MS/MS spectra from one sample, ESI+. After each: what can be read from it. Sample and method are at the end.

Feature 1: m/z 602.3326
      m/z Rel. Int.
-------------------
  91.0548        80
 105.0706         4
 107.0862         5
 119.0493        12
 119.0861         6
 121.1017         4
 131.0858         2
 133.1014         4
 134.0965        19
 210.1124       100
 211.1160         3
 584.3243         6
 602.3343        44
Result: C33H48NO9+; most likely C33H47NO9 as [M+H]+. No structure assigned. Energy setting: 27.5.
Peak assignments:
  m/z 602.3343 C33H48NO9+ (precursor)
  m/z 210.1124 C11H16NO3+
  m/z 134.0965 C9H12N+
  m/z 133.1014 C10H13+
  m/z 121.1017 C9H13+
  m/z 119.0861 C9H11+
  m/z 119.0493 C8H7O+
  m/z 107.0862 C8H11+
  m/z 105.0706 C8H9+
  m/z 91.0548 C7H7+

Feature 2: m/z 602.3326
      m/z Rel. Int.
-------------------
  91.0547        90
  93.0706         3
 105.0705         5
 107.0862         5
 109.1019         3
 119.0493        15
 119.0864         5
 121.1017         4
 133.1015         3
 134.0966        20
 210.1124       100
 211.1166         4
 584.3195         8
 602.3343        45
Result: C33H48NO9+; most likely C33H47NO9 as [M+H]+. No structure assigned. Energy setting: 27.5.
Peak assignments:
  m/z 602.3343 C33H48NO9+ (precursor)
  m/z 210.1124 C11H16NO3+
  m/z 134.0966 C9H12N+
  m/z 119.0864 C9H11+
  m/z 119.0493 C8H7O+
  m/z 107.0862 C8H11+
  m/z 105.0705 C8H9+
  m/z 91.0547 C7H7+

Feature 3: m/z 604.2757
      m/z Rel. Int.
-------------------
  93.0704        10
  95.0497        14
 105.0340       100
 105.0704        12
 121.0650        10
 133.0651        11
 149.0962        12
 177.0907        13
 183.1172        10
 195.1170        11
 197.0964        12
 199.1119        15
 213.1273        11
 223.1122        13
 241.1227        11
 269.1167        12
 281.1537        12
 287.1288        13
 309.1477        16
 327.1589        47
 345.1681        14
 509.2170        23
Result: Tentative: Baccatin III (C31H38O11, [M+NH4]+), CC(=O)OC1C(=O)C2(C)C(O)CC3OCC3(OC(C)=O)C2C(OC(=O)c2ccccc2)C2(O)CC(O)C(C)=C1C2(C)C, or a close isomer. Alternative with the same formula: CC(=O)OC1=C2C(C)C(O)CC(O)(C(OC(=O)c3ccccc3)C3C4(OC(C)=O)COC4CC(O)C3(C)C1=O)C2(C)C. Belongs to Lipids and lipid-like molecules > Prenol lipids. Energy setting: 27.5.
Peak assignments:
  m/z 327.1589 C20H23O4+
  m/z 287.1288 C17H19O4+
  m/z 281.1537 C19H21O2+
  m/z 269.1167 C17H17O3+
  m/z 223.1122 C16H15O+
  m/z 213.1273 C15H17O+
  m/z 195.1170 C15H15+
  m/z 177.0907 C11H13O2+
  m/z 149.0962 C10H13O+
  m/z 133.0651 C9H9O+
  m/z 121.0650 C8H9O+
  m/z 105.0704 C8H9+
  m/z 105.0340 C7H5O+
  m/z 93.0704 C7H9+

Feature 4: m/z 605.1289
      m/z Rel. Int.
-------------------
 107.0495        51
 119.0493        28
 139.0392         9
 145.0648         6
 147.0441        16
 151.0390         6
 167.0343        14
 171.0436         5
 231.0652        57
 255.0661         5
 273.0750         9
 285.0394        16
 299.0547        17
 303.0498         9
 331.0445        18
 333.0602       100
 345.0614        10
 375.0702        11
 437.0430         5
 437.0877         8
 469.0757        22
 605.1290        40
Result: C31H25O13+; most likely C31H24O13 as [M+H]+. No structure assigned. Energy setting: 27.5.
Peak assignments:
  m/z 605.1290 C31H25O13+ (precursor)
  m/z 469.0757 C23H17O11+
  m/z 437.0877 C23H17O9+
  m/z 345.0614 C17H13O8+
  m/z 333.0602 C16H13O8+
  m/z 331.0445 C16H11O8+
  m/z 303.0498 C15H11O7+
  m/z 299.0547 C16H11O6+
  m/z 285.0394 C15H9O6+
  m/z 255.0661 C15H11O4+
  m/z 231.0652 C13H11O4+
  m/z 171.0436 C11H7O2+
  m/z 167.0343 C8H7O4+
  m/z 151.0390 C8H7O3+
  m/z 147.0441 C9H7O2+
  m/z 145.0648 C10H9O+
  m/z 139.0392 C7H7O3+
  m/z 119.0493 C8H7O+
  m/z 107.0495 C7H7O+

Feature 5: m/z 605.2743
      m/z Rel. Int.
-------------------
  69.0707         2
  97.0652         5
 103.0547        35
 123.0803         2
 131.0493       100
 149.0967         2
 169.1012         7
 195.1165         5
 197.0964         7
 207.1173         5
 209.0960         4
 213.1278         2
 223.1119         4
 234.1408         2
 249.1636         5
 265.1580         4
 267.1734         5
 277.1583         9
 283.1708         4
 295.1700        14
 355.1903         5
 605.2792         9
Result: Ion formula C35H41O9+; adduct and structure open. Energy setting: 27.5.
Peak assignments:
  m/z 605.2792 C35H41O9+ (precursor)
  m/z 355.1903 C22H27O4+
  m/z 295.1700 C20H23O2+
  m/z 277.1583 C20H21O+
  m/z 265.1580 C19H21O+
  m/z 249.1636 C19H21+
  m/z 209.0960 C15H13O+
  m/z 207.1173 C16H15+
  m/z 197.0964 C14H13O+
  m/z 195.1165 C15H15+
  m/z 169.1012 C13H13+
  m/z 131.0493 C9H7O+
  m/z 103.0547 C8H7+
  m/z 97.0652 C6H9O+

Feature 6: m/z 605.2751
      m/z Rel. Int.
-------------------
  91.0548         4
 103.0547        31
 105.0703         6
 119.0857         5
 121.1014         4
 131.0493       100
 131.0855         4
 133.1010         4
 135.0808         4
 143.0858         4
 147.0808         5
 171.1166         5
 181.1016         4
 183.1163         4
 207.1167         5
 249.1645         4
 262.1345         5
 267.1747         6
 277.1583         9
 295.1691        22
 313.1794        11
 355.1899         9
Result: Ion formula C35H41O9+; adduct and structure open. Energy setting: 27.5.
Peak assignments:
  m/z 355.1899 C22H27O4+
  m/z 313.1794 C20H25O3+
  m/z 295.1691 C20H23O2+
  m/z 277.1583 C20H21O+
  m/z 267.1747 C19H23O+
  m/z 249.1645 C19H21+
  m/z 207.1167 C16H15+
  m/z 183.1163 C14H15+
  m/z 171.1166 C13H15+
  m/z 147.0808 C10H11O+
  m/z 135.0808 C9H11O+
  m/z 131.0493 C9H7O+
  m/z 121.1014 C9H13+
  m/z 119.0857 C9H11+
  m/z 105.0703 C8H9+
  m/z 103.0547 C8H7+
  m/z 91.0548 C7H7+

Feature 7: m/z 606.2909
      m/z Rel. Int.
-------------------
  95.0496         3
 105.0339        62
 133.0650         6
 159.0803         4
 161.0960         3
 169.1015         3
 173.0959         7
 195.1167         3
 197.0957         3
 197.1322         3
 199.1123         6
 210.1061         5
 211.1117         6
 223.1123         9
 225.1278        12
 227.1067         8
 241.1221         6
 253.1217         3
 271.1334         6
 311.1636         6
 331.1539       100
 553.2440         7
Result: C31H44NO11+; most likely C31H40O11 as [M+NH4]+. No structure assigned. Likely class: Prenol lipids. Energy setting: 27.5.
Peak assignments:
  m/z 553.2440 C31H37O9+ (loss of 2 H2O + NH3)
  m/z 331.1539 C19H23O5+
  m/z 311.1636 C20H23O3+
  m/z 271.1334 C17H19O3+
  m/z 241.1221 C16H17O2+
  m/z 227.1067 C15H15O2+
  m/z 225.1278 C16H17O+
  m/z 223.1123 C16H15O+
  m/z 211.1117 C15H15O+
  m/z 199.1123 C14H15O+
  m/z 173.0959 C12H13O+
  m/z 133.0650 C9H9O+
  m/z 105.0339 C7H5O+

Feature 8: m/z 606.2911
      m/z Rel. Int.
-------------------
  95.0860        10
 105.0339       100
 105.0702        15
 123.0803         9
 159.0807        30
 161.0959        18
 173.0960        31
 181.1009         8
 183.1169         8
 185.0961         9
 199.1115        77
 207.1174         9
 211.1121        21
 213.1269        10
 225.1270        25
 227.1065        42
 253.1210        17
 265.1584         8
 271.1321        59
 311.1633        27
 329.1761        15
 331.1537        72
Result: C31H44NO11+; most likely C31H40O11 as [M+NH4]+. No structure assigned. Likely class: Prenol lipids. Energy setting: 27.5.
Peak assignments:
  m/z 331.1537 C19H23O5+
  m/z 271.1321 C17H19O3+
  m/z 265.1584 C19H21O+
  m/z 227.1065 C15H15O2+
  m/z 225.1270 C16H17O+
  m/z 213.1269 C15H17O+
  m/z 211.1121 C15H15O+
  m/z 207.1174 C16H15+
  m/z 199.1115 C14H15O+
  m/z 185.0961 C13H13O+
  m/z 183.1169 C14H15+
  m/z 181.1009 C14H13+
  m/z 173.0960 C12H13O+
  m/z 161.0959 C11H13O+
  m/z 159.0807 C11H11O+
  m/z 123.0803 C8H11O+
  m/z 105.0702 C8H9+
  m/z 105.0339 C7H5O+
  m/z 95.0860 C7H11+

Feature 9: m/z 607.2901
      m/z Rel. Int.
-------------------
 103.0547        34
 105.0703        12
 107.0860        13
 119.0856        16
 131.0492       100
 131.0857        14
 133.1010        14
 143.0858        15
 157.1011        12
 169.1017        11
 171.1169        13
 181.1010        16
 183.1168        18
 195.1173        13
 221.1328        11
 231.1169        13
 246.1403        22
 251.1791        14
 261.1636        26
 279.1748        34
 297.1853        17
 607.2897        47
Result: Ion formula C35H43O9+; adduct and structure open. Energy setting: 27.5.
Peak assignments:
  m/z 607.2897 C35H43O9+ (precursor)
  m/z 297.1853 C20H25O2+
  m/z 279.1748 C20H23O+
  m/z 261.1636 C20H21+
  m/z 251.1791 C19H23+
  m/z 246.1403 C19H18+•
  m/z 231.1169 C18H15+
  m/z 221.1328 C17H17+
  m/z 195.1173 C15H15+
  m/z 183.1168 C14H15+
  m/z 181.1010 C14H13+
  m/z 171.1169 C13H15+
  m/z 169.1017 C13H13+
  m/z 157.1011 C12H13+
  m/z 143.0858 C11H11+
  m/z 133.1010 C10H13+
  m/z 131.0857 C10H11+
  m/z 131.0492 C9H7O+
  m/z 119.0856 C9H11+
  m/z 107.0860 C8H11+
  m/z 105.0703 C8H9+
  m/z 103.0547 C8H7+

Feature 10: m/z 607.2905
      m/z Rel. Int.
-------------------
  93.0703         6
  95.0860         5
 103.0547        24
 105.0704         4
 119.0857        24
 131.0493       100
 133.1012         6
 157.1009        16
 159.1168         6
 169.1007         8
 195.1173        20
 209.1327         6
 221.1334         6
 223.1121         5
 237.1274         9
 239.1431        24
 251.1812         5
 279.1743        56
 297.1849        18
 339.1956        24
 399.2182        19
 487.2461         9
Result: Ion formula C35H43O9+; adduct and structure open. Energy setting: 27.5.
Peak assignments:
  m/z 399.2182 C24H31O5+
  m/z 339.1956 C22H27O3+
  m/z 297.1849 C20H25O2+
  m/z 279.1743 C20H23O+
  m/z 239.1431 C17H19O+
  m/z 237.1274 C17H17O+
  m/z 223.1121 C16H15O+
  m/z 221.1334 C17H17+
  m/z 209.1327 C16H17+
  m/z 195.1173 C15H15+
  m/z 169.1007 C13H13+
  m/z 159.1168 C12H15+
  m/z 157.1009 C12H13+
  m/z 133.1012 C10H13+
  m/z 131.0493 C9H7O+
  m/z 119.0857 C9H11+
  m/z 105.0704 C8H9+
  m/z 103.0547 C8H7+
  m/z 95.0860 C7H11+
  m/z 93.0703 C7H9+

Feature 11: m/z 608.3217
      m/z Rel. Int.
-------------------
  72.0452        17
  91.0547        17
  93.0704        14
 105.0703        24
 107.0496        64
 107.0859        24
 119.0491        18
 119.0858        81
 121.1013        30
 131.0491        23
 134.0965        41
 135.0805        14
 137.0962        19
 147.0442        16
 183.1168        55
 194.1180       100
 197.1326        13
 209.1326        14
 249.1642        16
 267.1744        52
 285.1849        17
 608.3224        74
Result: Ion formula C35H46NO8+; adduct and structure open. Energy setting: 27.5.
Peak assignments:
  m/z 608.3224 C35H46NO8+ (precursor)
  m/z 285.1849 C19H25O2+
  m/z 267.1744 C19H23O+
  m/z 249.1642 C19H21+
  m/z 209.1326 C16H17+
  m/z 197.1326 C15H17+
  m/z 194.1180 C11H16NO2+
  m/z 183.1168 C14H15+
  m/z 147.0442 C9H7O2+
  m/z 137.0962 C9H13O+
  m/z 135.0805 C9H11O+
  m/z 134.0965 C9H12N+
  m/z 131.0491 C9H7O+
  m/z 121.1013 C9H13+
  m/z 119.0858 C9H11+
  m/z 119.0491 C8H7O+
  m/z 107.0859 C8H11+
  m/z 107.0496 C7H7O+
  m/z 105.0703 C8H9+
  m/z 93.0704 C7H9+
  m/z 91.0547 C7H7+
  m/z 72.0452 C3H6NO+

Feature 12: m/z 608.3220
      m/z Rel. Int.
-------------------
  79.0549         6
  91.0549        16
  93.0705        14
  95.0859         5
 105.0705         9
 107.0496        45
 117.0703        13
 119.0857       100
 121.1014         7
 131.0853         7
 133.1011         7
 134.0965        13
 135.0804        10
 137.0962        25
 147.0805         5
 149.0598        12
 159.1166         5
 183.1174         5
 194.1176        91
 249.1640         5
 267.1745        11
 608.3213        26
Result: Ion formula C35H46NO8+; adduct and structure open. Energy setting: 27.5.
Peak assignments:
  m/z 608.3213 C35H46NO8+ (precursor)
  m/z 267.1745 C19H23O+
  m/z 249.1640 C19H21+
  m/z 194.1176 C11H16NO2+
  m/z 183.1174 C14H15+
  m/z 159.1166 C12H15+
  m/z 149.0598 C9H9O2+
  m/z 147.0805 C10H11O+
  m/z 137.0962 C9H13O+
  m/z 135.0804 C9H11O+
  m/z 134.0965 C9H12N+
  m/z 133.1011 C10H13+
  m/z 131.0853 C10H11+
  m/z 121.1014 C9H13+
  m/z 119.0857 C9H11+
  m/z 117.0703 C9H9+
  m/z 107.0496 C7H7O+
  m/z 105.0705 C8H9+
  m/z 95.0859 C7H11+
  m/z 93.0705 C7H9+
  m/z 91.0549 C7H7+
  m/z 79.0549 C6H7+

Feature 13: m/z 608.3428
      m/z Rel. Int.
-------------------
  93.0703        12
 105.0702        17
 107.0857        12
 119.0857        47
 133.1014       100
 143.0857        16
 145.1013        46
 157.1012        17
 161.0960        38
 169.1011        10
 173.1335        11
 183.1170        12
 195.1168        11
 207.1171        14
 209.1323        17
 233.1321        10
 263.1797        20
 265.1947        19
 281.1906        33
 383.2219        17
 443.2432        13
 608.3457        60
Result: C32H50NO10+; most likely C32H46O10 as [M+NH4]+. No structure assigned. Likely class: Prenol lipids. Energy setting: 27.5.
Ranked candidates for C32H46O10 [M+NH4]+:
  10% C=C1C(OC(C)=O)CC(OC(C)=O)C2(C)C(OC(C)=O)C(OC(C)=O)C3=C(C)CCC(C(OC(=O)C(C)C)C12)C3(C)C
  3% C=C1C(OC(C)=O)CCC2(C)C(OC(C)=O)C(OC(C)=O)C3=C(C)CC(OC(=O)C(C)C)C(C(OC(C)=O)C12)C3(C)C (in silico)
  87% none of these
Peak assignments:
  m/z 608.3457 C32H50NO10+ (precursor)
  m/z 443.2432 C26H35O6+
  m/z 383.2219 C24H31O4+
  m/z 281.1906 C20H25O+
  m/z 265.1947 C20H25+
  m/z 263.1797 C20H23+
  m/z 233.1321 C18H17+
  m/z 209.1323 C16H17+
  m/z 207.1171 C16H15+
  m/z 195.1168 C15H15+
  m/z 183.1170 C14H15+
  m/z 173.1335 C13H17+
  m/z 169.1011 C13H13+
  m/z 161.0960 C11H13O+
  m/z 157.1012 C12H13+
  m/z 145.1013 C11H13+
  m/z 143.0857 C11H11+
  m/z 133.1014 C10H13+
  m/z 119.0857 C9H11+
  m/z 107.0857 C8H11+
  m/z 105.0702 C8H9+
  m/z 93.0703 C7H9+

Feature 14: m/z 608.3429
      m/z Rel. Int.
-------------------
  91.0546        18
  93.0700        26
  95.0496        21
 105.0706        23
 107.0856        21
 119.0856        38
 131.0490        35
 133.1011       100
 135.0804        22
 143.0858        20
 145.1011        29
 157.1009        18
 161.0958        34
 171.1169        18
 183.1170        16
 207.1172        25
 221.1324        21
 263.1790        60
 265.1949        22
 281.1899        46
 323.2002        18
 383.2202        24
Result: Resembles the [M+NH4]+ spectrum of a known compound (C=C1C(OC(C)=O)CCC2(C)C(OC(C)=O)C(OC(C)=O)C3=C(C)CC(OC(=O)C(C)CC)C(C(OC(C)=O)C12)C3(C)C, m/z 622.3586); the precursor differs by -CH2. Formula C32H46O10, [M+NH4]+. The link is tentative. Energy setting: 27.5.
Peak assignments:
  m/z 323.2002 C22H27O2+
  m/z 281.1899 C20H25O+
  m/z 263.1790 C20H23+
  m/z 221.1324 C17H17+
  m/z 207.1172 C16H15+
  m/z 183.1170 C14H15+
  m/z 171.1169 C13H15+
  m/z 161.0958 C11H13O+
  m/z 157.1009 C12H13+
  m/z 145.1011 C11H13+
  m/z 143.0858 C11H11+
  m/z 135.0804 C9H11O+
  m/z 133.1011 C10H13+
  m/z 119.0856 C9H11+
  m/z 107.0856 C8H11+
  m/z 105.0706 C8H9+
  m/z 95.0496 C6H7O+
  m/z 93.0700 C7H9+
  m/z 91.0546 C7H7+

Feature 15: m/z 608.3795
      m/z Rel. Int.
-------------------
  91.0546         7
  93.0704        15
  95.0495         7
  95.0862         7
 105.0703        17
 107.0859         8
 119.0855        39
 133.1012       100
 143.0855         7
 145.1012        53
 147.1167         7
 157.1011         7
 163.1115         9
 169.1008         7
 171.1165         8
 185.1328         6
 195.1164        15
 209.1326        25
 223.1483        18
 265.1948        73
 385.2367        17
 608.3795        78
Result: C33H54NO9+; most likely C33H50O9 as [M+NH4]+. No structure assigned. Likely class: Prenol lipids. Energy setting: 27.5.
Peak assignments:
  m/z 608.3795 C33H54NO9+ (precursor)
  m/z 385.2367 C24H33O4+
  m/z 265.1948 C20H25+
  m/z 223.1483 C17H19+
  m/z 209.1326 C16H17+
  m/z 195.1164 C15H15+
  m/z 185.1328 C14H17+
  m/z 171.1165 C13H15+
  m/z 169.1008 C13H13+
  m/z 163.1115 C11H15O+
  m/z 157.1011 C12H13+
  m/z 147.1167 C11H15+
  m/z 145.1012 C11H13+
  m/z 143.0855 C11H11+
  m/z 133.1012 C10H13+
  m/z 119.0855 C9H11+
  m/z 107.0859 C8H11+
  m/z 105.0703 C8H9+
  m/z 95.0862 C7H11+
  m/z 95.0495 C6H7O+
  m/z 93.0704 C7H9+
  m/z 91.0546 C7H7+

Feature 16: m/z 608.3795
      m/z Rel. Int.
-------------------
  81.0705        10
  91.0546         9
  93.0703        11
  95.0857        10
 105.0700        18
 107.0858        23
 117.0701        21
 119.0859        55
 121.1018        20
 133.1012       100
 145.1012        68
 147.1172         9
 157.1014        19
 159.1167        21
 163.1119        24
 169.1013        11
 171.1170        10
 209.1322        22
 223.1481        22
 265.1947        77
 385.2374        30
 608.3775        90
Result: C33H54NO9+; most likely C33H50O9 as [M+NH4]+. No structure assigned. Likely class: Prenol lipids. Energy setting: 27.5.
Peak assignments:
  m/z 608.3775 C33H54NO9+ (precursor)
  m/z 385.2374 C24H33O4+
  m/z 265.1947 C20H25+
  m/z 223.1481 C17H19+
  m/z 209.1322 C16H17+
  m/z 171.1170 C13H15+
  m/z 169.1013 C13H13+
  m/z 163.1119 C11H15O+
  m/z 159.1167 C12H15+
  m/z 157.1014 C12H13+
  m/z 147.1172 C11H15+
  m/z 145.1012 C11H13+
  m/z 133.1012 C10H13+
  m/z 121.1018 C9H13+
  m/z 119.0859 C9H11+
  m/z 117.0701 C9H9+
  m/z 107.0858 C8H11+
  m/z 105.0700 C8H9+
  m/z 95.0857 C7H11+
  m/z 93.0703 C7H9+
  m/z 91.0546 C7H7+
  m/z 81.0705 C6H9+

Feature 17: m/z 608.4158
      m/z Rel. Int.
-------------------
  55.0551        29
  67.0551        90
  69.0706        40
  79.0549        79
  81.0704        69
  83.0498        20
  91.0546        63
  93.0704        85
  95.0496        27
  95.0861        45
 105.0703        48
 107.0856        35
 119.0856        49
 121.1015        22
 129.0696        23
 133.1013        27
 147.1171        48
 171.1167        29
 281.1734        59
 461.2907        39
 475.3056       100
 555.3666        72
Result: C34H58NO8+; most likely C34H54O8 as [M+NH4]+. No structure assigned. Energy setting: 27.5.
Peak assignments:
  m/z 475.3056 C28H43O6+
  m/z 461.2907 C27H41O6+
  m/z 171.1167 C13H15+
  m/z 147.1171 C11H15+
  m/z 133.1013 C10H13+
  m/z 129.0696 C10H9+
  m/z 121.1015 C9H13+
  m/z 119.0856 C9H11+
  m/z 107.0856 C8H11+
  m/z 105.0703 C8H9+
  m/z 95.0861 C7H11+
  m/z 95.0496 C6H7O+
  m/z 93.0704 C7H9+
  m/z 91.0546 C7H7+
  m/z 83.0498 C5H7O+
  m/z 81.0704 C6H9+
  m/z 79.0549 C6H7+
  m/z 69.0706 C5H9+
  m/z 67.0551 C5H7+
  m/z 55.0551 C4H7+

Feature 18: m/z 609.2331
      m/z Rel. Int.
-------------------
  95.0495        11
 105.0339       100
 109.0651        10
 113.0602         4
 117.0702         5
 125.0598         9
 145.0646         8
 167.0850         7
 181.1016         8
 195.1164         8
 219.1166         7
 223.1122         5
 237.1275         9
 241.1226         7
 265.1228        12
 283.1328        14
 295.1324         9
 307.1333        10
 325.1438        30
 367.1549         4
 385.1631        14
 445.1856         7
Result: Ion formula C33H37O11+; adduct and structure open. Energy setting: 27.5.
Peak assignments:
  m/z 445.1856 C24H29O8+
  m/z 367.1549 C22H23O5+
  m/z 325.1438 C20H21O4+
  m/z 307.1333 C20H19O3+
  m/z 295.1324 C19H19O3+
  m/z 283.1328 C18H19O3+
  m/z 265.1228 C18H17O2+
  m/z 241.1226 C16H17O2+
  m/z 237.1275 C17H17O+
  m/z 223.1122 C16H15O+
  m/z 219.1166 C17H15+
  m/z 195.1164 C15H15+
  m/z 181.1016 C14H13+
  m/z 167.0850 C13H11+
  m/z 145.0646 C10H9O+
  m/z 125.0598 C7H9O2+
  m/z 117.0702 C9H9+
  m/z 113.0602 C6H9O2+
  m/z 109.0651 C7H9O+
  m/z 105.0339 C7H5O+
  m/z 95.0495 C6H7O+

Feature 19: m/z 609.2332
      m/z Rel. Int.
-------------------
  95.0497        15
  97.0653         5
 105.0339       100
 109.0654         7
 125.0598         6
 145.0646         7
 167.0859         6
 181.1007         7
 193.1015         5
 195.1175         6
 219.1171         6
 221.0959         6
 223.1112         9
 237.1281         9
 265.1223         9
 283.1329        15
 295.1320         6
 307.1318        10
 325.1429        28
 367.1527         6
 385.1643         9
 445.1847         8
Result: Ion formula C33H37O11+; adduct and structure open. Energy setting: 27.5.
Peak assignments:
  m/z 385.1643 C22H25O6+
  m/z 325.1429 C20H21O4+
  m/z 283.1329 C18H19O3+
  m/z 265.1223 C18H17O2+
  m/z 237.1281 C17H17O+
  m/z 223.1112 C16H15O+
  m/z 221.0959 C16H13O+
  m/z 219.1171 C17H15+
  m/z 195.1175 C15H15+
  m/z 193.1015 C15H13+
  m/z 181.1007 C14H13+
  m/z 167.0859 C13H11+
  m/z 145.0646 C10H9O+
  m/z 125.0598 C7H9O2+
  m/z 109.0654 C7H9O+
  m/z 105.0339 C7H5O+
  m/z 97.0653 C6H9O+
  m/z 95.0497 C6H7O+

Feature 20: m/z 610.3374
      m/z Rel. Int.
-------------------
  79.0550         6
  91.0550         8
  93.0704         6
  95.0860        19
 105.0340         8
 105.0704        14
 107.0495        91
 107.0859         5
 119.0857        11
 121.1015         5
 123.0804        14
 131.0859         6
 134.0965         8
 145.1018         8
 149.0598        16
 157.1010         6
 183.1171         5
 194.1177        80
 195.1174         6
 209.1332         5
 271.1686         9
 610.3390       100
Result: Ion formula C35H48NO8+; adduct and structure open. Likely class: Prenol lipids. Energy setting: 27.5.
Peak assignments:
  m/z 610.3390 C35H48NO8+ (precursor)
  m/z 271.1686 C18H23O2+
  m/z 209.1332 C16H17+
  m/z 195.1174 C15H15+
  m/z 194.1177 C11H16NO2+
  m/z 183.1171 C14H15+
  m/z 157.1010 C12H13+
  m/z 149.0598 C9H9O2+
  m/z 145.1018 C11H13+
  m/z 134.0965 C9H12N+
  m/z 131.0859 C10H11+
  m/z 123.0804 C8H11O+
  m/z 121.1015 C9H13+
  m/z 119.0857 C9H11+
  m/z 107.0859 C8H11+
  m/z 107.0495 C7H7O+
  m/z 105.0704 C8H9+
  m/z 105.0340 C7H5O+
  m/z 95.0860 C7H11+
  m/z 93.0704 C7H9+
  m/z 91.0550 C7H7+
  m/z 79.0550 C6H7+

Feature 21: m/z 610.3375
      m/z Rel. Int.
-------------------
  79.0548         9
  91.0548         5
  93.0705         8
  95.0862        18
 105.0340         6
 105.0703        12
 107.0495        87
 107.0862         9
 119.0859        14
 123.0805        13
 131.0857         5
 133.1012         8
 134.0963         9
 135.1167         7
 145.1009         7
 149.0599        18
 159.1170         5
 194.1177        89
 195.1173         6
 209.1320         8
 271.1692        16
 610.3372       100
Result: Ion formula C35H48NO8+; adduct and structure open. Likely class: Prenol lipids. Energy setting: 27.5.
Peak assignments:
  m/z 610.3372 C35H48NO8+ (precursor)
  m/z 271.1692 C18H23O2+
  m/z 209.1320 C16H17+
  m/z 195.1173 C15H15+
  m/z 194.1177 C11H16NO2+
  m/z 159.1170 C12H15+
  m/z 149.0599 C9H9O2+
  m/z 145.1009 C11H13+
  m/z 135.1167 C10H15+
  m/z 134.0963 C9H12N+
  m/z 133.1012 C10H13+
  m/z 131.0857 C10H11+
  m/z 123.0805 C8H11O+
  m/z 119.0859 C9H11+
  m/z 107.0862 C8H11+
  m/z 107.0495 C7H7O+
  m/z 105.0703 C8H9+
  m/z 105.0340 C7H5O+
  m/z 95.0862 C7H11+
  m/z 93.0705 C7H9+
  m/z 91.0548 C7H7+
  m/z 79.0548 C6H7+

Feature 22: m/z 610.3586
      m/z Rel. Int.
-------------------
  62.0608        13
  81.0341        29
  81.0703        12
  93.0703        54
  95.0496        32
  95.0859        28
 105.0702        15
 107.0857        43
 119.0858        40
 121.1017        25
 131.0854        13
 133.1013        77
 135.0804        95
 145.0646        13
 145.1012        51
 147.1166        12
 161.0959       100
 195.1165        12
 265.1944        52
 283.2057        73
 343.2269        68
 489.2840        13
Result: C32H52NO10+; most likely C32H48O10 as [M+NH4]+. No structure assigned. Likely class: Prenol lipids. Energy setting: 27.5.
Peak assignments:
  m/z 489.2840 C28H41O7+
  m/z 343.2269 C22H31O3+
  m/z 283.2057 C20H27O+
  m/z 265.1944 C20H25+
  m/z 195.1165 C15H15+
  m/z 161.0959 C11H13O+
  m/z 147.1166 C11H15+
  m/z 145.1012 C11H13+
  m/z 145.0646 C10H9O+
  m/z 135.0804 C9H11O+
  m/z 133.1013 C10H13+
  m/z 131.0854 C10H11+
  m/z 121.1017 C9H13+
  m/z 119.0858 C9H11+
  m/z 107.0857 C8H11+
  m/z 105.0702 C8H9+
  m/z 95.0859 C7H11+
  m/z 95.0496 C6H7O+
  m/z 93.0703 C7H9+
  m/z 81.0703 C6H9+
  m/z 81.0341 C5H5O+

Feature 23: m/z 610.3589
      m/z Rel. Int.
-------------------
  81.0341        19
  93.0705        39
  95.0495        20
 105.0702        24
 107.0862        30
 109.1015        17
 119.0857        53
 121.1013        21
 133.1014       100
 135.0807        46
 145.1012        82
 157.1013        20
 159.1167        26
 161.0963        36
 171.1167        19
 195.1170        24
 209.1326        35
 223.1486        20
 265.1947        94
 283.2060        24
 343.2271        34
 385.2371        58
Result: C32H52NO10+; most likely C32H48O10 as [M+NH4]+. No structure assigned. Likely class: Prenol lipids. Energy setting: 27.5.
Peak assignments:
  m/z 385.2371 C24H33O4+
  m/z 343.2271 C22H31O3+
  m/z 283.2060 C20H27O+
  m/z 265.1947 C20H25+
  m/z 223.1486 C17H19+
  m/z 209.1326 C16H17+
  m/z 195.1170 C15H15+
  m/z 171.1167 C13H15+
  m/z 161.0963 C11H13O+
  m/z 159.1167 C12H15+
  m/z 157.1013 C12H13+
  m/z 145.1012 C11H13+
  m/z 135.0807 C9H11O+
  m/z 133.1014 C10H13+
  m/z 121.1013 C9H13+
  m/z 119.0857 C9H11+
  m/z 109.1015 C8H13+
  m/z 107.0862 C8H11+
  m/z 105.0702 C8H9+
  m/z 95.0495 C6H7O+
  m/z 93.0705 C7H9+
  m/z 81.0341 C5H5O+

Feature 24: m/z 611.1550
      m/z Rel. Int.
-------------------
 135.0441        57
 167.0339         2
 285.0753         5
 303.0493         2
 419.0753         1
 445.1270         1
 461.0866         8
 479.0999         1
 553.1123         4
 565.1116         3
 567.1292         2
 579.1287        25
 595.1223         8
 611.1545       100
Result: C34H27O11+; most likely C34H26O11 as [M+H]+. No structure assigned. Energy setting: 27.5.
Peak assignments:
  m/z 611.1545 C34H27O11+ (precursor)
  m/z 595.1223 C33H23O11+ (loss of CH4)
  m/z 579.1287 C33H23O10+ (loss of CH4O)
  m/z 567.1292 C32H23O10+ (loss of C2H4O)
  m/z 553.1123 C31H21O10+ (loss of C3H6O)
  m/z 461.0866 C25H17O9+
  m/z 303.0493 C15H11O7+
  m/z 285.0753 C16H13O5+
  m/z 167.0339 C8H7O4+
  m/z 135.0441 C8H7O2+

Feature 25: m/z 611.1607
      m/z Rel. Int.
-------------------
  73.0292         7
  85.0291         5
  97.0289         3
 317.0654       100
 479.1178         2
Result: Ion formula C27H31O16+; adduct and structure open. Likely class: Flavonoids. Energy setting: 27.5.
Peak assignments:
  m/z 317.0654 C16H13O7+
  m/z 85.0291 C4H5O2+
  m/z 73.0292 C3H5O2+

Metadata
Organism listed for the study: Taxus wallichiana var. chinensis
MS platform: Q Exactive
Study: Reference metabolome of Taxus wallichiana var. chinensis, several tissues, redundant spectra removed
